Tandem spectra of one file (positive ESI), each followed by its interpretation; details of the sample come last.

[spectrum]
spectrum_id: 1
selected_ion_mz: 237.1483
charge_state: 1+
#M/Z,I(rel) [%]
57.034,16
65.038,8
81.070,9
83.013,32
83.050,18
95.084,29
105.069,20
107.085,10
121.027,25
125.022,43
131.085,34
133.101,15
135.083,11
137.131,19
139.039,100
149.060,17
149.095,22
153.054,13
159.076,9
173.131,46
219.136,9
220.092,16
Composition C14H21O3+; not identified further. It comes off at 6.3 min.
Ranked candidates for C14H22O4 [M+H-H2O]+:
  30% CC(C)C1CCC(CO)=CC1C=C(CO)C(=O)O
  70% none of these

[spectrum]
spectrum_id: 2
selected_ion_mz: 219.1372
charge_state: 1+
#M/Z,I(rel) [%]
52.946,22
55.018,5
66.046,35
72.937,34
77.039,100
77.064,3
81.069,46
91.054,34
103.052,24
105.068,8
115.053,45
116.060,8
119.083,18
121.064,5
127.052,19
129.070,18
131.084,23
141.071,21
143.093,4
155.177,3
Composition C14H19O2+; not identified further. It comes off at 6.3 min.
Ranked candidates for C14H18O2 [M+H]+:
  8% Ochracene F, CC1CCC2(C)C=CC(=O)C=C2C=C1CO
  5% [(E)-3-phenylprop-2-enyl] 3-methylbutanoate, CC(C)CC(=O)OCC=Cc1ccccc1
  87% none of these

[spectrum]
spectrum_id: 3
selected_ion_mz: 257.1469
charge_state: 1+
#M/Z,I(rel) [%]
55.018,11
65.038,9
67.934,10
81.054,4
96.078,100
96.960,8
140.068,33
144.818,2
Composition C10H22N2NaO4+; not identified further. It comes off at 6.4 min.
Ranked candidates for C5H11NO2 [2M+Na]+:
  7% Diethylcarbamic acid, CCN(CC)C(=O)O
  3% VALINE, CC(C)C(N)C(=O)O
  90% none of these

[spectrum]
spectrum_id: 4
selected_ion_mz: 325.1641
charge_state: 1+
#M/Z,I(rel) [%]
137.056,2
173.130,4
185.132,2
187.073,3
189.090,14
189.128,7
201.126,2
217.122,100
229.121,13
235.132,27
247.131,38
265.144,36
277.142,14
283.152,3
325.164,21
C17H25O6+; most likely C17H24O6 as [M+H]+. No structure assigned. It comes off at 6.8 min.

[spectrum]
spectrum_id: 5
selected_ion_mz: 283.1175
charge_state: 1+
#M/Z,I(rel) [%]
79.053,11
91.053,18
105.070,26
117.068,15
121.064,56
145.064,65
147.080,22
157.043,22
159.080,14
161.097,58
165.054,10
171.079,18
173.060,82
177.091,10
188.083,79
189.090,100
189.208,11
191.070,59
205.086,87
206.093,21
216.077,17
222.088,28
C14H19O6+; most likely C14H18O6 as [M+H]+. No structure assigned. It comes off at 6.9 min.

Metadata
Source: Aspergillus section Flavi
Instrument: Agilent Quadrupole Time-of-Flight LC/MS
This injection: medium: Czapek yeast agar (CYA); extract: isopropanol:ethyl acetate (1:3) with 1% formic acid; material: agar culture plugs; time: 7 days
Study: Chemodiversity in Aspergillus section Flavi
